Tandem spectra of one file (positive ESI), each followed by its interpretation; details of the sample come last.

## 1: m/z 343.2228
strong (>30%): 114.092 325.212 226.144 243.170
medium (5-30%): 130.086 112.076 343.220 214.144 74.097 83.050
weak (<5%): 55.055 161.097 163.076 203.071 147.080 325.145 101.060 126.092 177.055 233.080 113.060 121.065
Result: C17H31N2O5+; most likely C17H30N2O5 as [M+H]+. No structure assigned. RT 170 s.
Peak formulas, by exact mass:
m/z 55.055 C4H7+
m/z 74.097 C4H12N+
m/z 83.050 C5H7O+
m/z 112.076 C6H10NO+
m/z 114.092 C6H12NO+
m/z 130.086 C6H12NO2+
m/z 161.097 C11H13O+ loss of C6H18N2O4
m/z 214.144 C11H20NO3+ loss of C6H11NO2
m/z 226.144 C12H20NO3+ loss of C5H11NO2
m/z 243.170 C12H23N2O3+ loss of C5H8O2
m/z 325.212 C17H29N2O4+ loss of H2O
m/z 343.220 precursor

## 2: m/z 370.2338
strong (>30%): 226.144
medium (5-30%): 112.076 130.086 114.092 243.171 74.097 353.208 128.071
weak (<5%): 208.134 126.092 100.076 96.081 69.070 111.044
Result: The ion is C18H32N3O5+. RT 163 s.
Peak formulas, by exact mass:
m/z 74.097 C4H12N+
m/z 112.076 C6H10NO+
m/z 114.092 C6H12NO+
m/z 126.092 C7H12NO+
m/z 128.071 C6H10NO2+
m/z 130.086 C6H12NO2+
m/z 208.134 C12H18NO2+ loss of C6H14N2O3
m/z 226.144 C12H20NO3+ loss of C6H12N2O2
m/z 243.171 C12H23N2O3+ loss of C6H9NO2
m/z 353.208 C18H29N2O5+ loss of NH3

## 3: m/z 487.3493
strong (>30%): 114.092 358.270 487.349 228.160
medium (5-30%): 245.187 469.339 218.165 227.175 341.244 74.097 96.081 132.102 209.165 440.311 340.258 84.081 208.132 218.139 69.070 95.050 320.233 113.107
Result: C24H47N4O6+; most likely C24H46N4O6 as [M+H]+. No structure assigned. RT 165 s.
Peak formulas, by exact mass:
m/z 69.070 C5H9+
m/z 74.097 C4H12N+
m/z 84.081 C5H10N+
m/z 95.050 C6H7O+
m/z 96.081 C6H10N+
m/z 113.107 C6H13N2+
m/z 114.092 C6H12NO+
m/z 132.102 C6H14NO2+
m/z 209.165 C12H21N2O+
m/z 218.139 C10H20NO4+
m/z 228.160 C12H22NO3+
m/z 245.187 C12H25N2O3+
m/z 341.244 C18H33N2O4+ loss of C6H14N2O2
m/z 358.270 C18H36N3O4+ loss of C6H11NO2
m/z 469.339 C24H45N4O5+ loss of H2O
m/z 487.349 precursor

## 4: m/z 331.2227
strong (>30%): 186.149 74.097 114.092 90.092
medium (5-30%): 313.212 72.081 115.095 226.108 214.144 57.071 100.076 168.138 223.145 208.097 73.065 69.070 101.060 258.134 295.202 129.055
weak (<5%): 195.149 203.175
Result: C16H31N2O5+; most likely C16H30N2O5 as [M+H]+. No structure assigned. RT 170 s.
Peak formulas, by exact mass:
m/z 57.071 C4H9+
m/z 69.070 C5H9+
m/z 72.081 C4H10N+
m/z 73.065 C4H9O+
m/z 74.097 C4H12N+
m/z 90.092 C4H12NO+
m/z 100.076 C5H10NO+
m/z 101.060 C5H9O2+
m/z 114.092 C6H12NO+
m/z 129.055 C6H9O3+
m/z 168.138 C10H18NO+ loss of C6H13NO4
m/z 186.149 C10H20NO2+ loss of C6H11NO3
m/z 195.149 C11H19N2O+ loss of C5H12O4
m/z 203.175 C10H23N2O2+ loss of C6H8O3
m/z 214.144 C11H20NO3+ loss of C5H11NO2
m/z 258.134 C12H20NO5+ loss of C4H11N
m/z 295.202 C16H27N2O3+ loss of 2 H2O
m/z 313.212 C16H29N2O4+ loss of H2O

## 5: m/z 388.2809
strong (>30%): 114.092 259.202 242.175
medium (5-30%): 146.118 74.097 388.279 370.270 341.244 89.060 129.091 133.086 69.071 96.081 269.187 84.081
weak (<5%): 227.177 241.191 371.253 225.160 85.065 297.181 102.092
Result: C19H38N3O5+; most likely C19H37N3O5 as [M+H]+. No structure assigned. RT 168 s.
Peak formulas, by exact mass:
m/z 69.071 C5H9+
m/z 74.097 C4H12N+
m/z 84.081 C5H10N+
m/z 96.081 C6H10N+
m/z 114.092 C6H12NO+
m/z 129.091 C7H13O2+
m/z 146.118 C7H16NO2+
m/z 241.191 C13H25N2O2+ loss of C6H13NO3
m/z 242.175 C13H24NO3+ loss of C6H14N2O2
m/z 259.202 C13H27N2O3+ loss of C6H11NO2
m/z 269.187 C14H25N2O3+ loss of C5H13NO2
m/z 341.244 C18H33N2O4+ loss of CH5NO
m/z 370.270 C19H36N3O4+ loss of H2O
m/z 388.279 precursor

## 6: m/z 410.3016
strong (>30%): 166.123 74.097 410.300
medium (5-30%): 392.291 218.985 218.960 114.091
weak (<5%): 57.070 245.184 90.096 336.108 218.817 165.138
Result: The ion is C22H40N3O4+. RT 165 s.
Peak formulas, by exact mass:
m/z 57.070 C4H9+
m/z 74.097 C4H12N+
m/z 114.091 C6H12NO+
m/z 166.123 C10H16NO+
m/z 392.291 C22H38N3O3+ loss of H2O
m/z 410.300 precursor

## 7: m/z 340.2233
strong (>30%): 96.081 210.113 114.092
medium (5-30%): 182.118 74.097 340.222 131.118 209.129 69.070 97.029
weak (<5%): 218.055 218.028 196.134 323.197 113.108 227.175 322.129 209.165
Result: The ion is C17H30N3O4+. RT 162 s.
Peak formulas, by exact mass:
m/z 69.070 C5H9+
m/z 74.097 C4H12N+
m/z 96.081 C6H10N+
m/z 97.029 C5H5O2+
m/z 114.092 C6H12NO+
m/z 131.118 C6H15N2O+
m/z 182.118 C10H16NO2+ loss of C7H14N2O2
m/z 209.129 C11H17N2O2+ loss of C6H13NO2
m/z 210.113 C11H16NO3+ loss of C6H14N2O
m/z 340.222 precursor

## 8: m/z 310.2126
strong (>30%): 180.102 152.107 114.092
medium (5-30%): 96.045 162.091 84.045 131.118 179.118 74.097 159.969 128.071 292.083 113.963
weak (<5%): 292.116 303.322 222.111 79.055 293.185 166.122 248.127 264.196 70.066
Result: The ion is C16H28N3O3+. RT 166 s.
Peak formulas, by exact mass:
m/z 74.097 C4H12N+
m/z 84.045 C4H6NO+
m/z 96.045 C5H6NO+
m/z 114.092 C6H12NO+ loss of C10H16N2O2
m/z 128.071 C6H10NO2+ loss of C10H18N2O
m/z 131.118 C6H15N2O+ loss of C10H13NO2
m/z 152.107 C9H14NO+ loss of C7H14N2O2
m/z 162.091 C10H12NO+ loss of C6H16N2O2
m/z 179.118 C10H15N2O+ loss of C6H13NO2
m/z 180.102 C10H14NO2+ loss of C6H14N2O

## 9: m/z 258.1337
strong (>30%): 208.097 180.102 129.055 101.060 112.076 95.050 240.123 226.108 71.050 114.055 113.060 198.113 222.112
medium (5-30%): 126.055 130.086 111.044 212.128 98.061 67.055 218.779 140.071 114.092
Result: The ion is C12H20NO5+. RT 170 s.
Peak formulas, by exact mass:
m/z 67.055 C5H7+ loss of C7H13NO5
m/z 71.050 C4H7O+ loss of C8H13NO4
m/z 95.050 C6H7O+ loss of C6H13NO4
m/z 98.061 C5H8NO+ loss of C7H12O4
m/z 101.060 C5H9O2+ loss of C7H11NO3
m/z 111.044 C6H7O2+ loss of C6H13NO3
m/z 112.076 C6H10NO+ loss of C6H10O4
m/z 113.060 C6H9O2+ loss of C6H11NO3
m/z 114.055 C5H8NO2+ loss of C7H12O3
m/z 114.092 C6H12NO+ loss of C6H8O4
m/z 126.055 C6H8NO2+ loss of C6H12O3
m/z 129.055 C6H9O3+ loss of C6H11NO2
m/z 130.086 C6H12NO2+ loss of C6H8O3
m/z 140.071 C7H10NO2+ loss of C5H10O3
m/z 180.102 C10H14NO2+ loss of C2H6O3
m/z 198.113 C10H16NO3+ loss of C2H4O2
m/z 208.097 C11H14NO3+ loss of CH6O2
m/z 212.128 C11H18NO3+ loss of CH2O2
m/z 222.112 C12H16NO3+ loss of 2 H2O
m/z 226.108 C11H16NO4+ loss of CH4O
m/z 240.123 C12H18NO4+ loss of H2O

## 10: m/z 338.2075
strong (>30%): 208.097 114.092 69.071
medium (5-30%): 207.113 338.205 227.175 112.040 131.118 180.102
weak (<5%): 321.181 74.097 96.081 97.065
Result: C17H28N3O4+; most likely C17H27N3O4 as [M+H]+. No structure assigned. RT 162 s.
Peak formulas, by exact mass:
m/z 69.071 C5H9+
m/z 74.097 C4H12N+
m/z 112.040 C5H6NO2+
m/z 114.092 C6H12NO+
m/z 131.118 C6H15N2O+
m/z 180.102 C10H14NO2+ loss of C7H14N2O2
m/z 207.113 C11H15N2O2+ loss of C6H13NO2
m/z 208.097 C11H14NO3+ loss of C6H14N2O
m/z 227.175 C12H23N2O2+ loss of C5H5NO2
m/z 321.181 C17H25N2O4+ loss of NH3
m/z 338.205 precursor

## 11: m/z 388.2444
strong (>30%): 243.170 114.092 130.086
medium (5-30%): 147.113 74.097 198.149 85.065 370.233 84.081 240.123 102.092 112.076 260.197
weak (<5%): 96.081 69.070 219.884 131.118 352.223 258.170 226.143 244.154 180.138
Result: The ion is C18H34N3O6+. RT 163 s.
Peak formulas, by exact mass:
m/z 69.070 C5H9+
m/z 74.097 C4H12N+
m/z 84.081 C5H10N+
m/z 85.065 C5H9O+
m/z 96.081 C6H10N+
m/z 102.092 C5H12NO+
m/z 112.076 C6H10NO+
m/z 114.092 C6H12NO+
m/z 130.086 C6H12NO2+
m/z 147.113 C6H15N2O2+
m/z 198.149 C11H20NO2+ loss of C7H14N2O4
m/z 240.123 C12H18NO4+ loss of C6H16N2O2
m/z 243.170 C12H23N2O3+ loss of C6H11NO3
m/z 260.197 C12H26N3O3+ loss of C6H8O3

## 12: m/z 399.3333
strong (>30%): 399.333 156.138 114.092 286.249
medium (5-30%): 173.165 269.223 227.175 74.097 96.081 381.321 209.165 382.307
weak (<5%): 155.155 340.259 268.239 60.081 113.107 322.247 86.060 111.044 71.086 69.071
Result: C21H43N4O3+; most likely C21H42N4O3 as [M+H]+. No structure assigned. RT 166 s.
Peak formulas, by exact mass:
m/z 60.081 C3H10N+
m/z 74.097 C4H12N+
m/z 86.060 C4H8NO+
m/z 96.081 C6H10N+
m/z 113.107 C6H13N2+
m/z 114.092 C6H12NO+
m/z 155.155 C9H19N2+
m/z 156.138 C9H18NO+
m/z 173.165 C9H21N2O+
m/z 209.165 C12H21N2O+ loss of C9H22N2O2
m/z 227.175 C12H23N2O2+ loss of C9H20N2O
m/z 268.239 C15H30N3O+ loss of C6H13NO2
m/z 269.223 C15H29N2O2+ loss of C6H14N2O
m/z 286.249 C15H32N3O2+ loss of C6H11NO
m/z 340.259 C18H34N3O3+ loss of C3H9N
m/z 382.307 C21H40N3O3+ loss of NH3
m/z 399.333 precursor

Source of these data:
Source given for the study: environmental samples
Instrument: Q Exactive
Preparation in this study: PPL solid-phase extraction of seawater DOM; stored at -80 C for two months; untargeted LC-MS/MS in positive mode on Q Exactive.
Method: LC-MS/MS positive mode, Q Exactive
Setting: shipboard incubation experiment
Material: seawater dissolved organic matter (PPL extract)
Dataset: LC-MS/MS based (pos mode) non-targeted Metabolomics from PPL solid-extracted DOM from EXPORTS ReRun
Keywords: dom, EXPORTS, Marine Metabolomics
Repository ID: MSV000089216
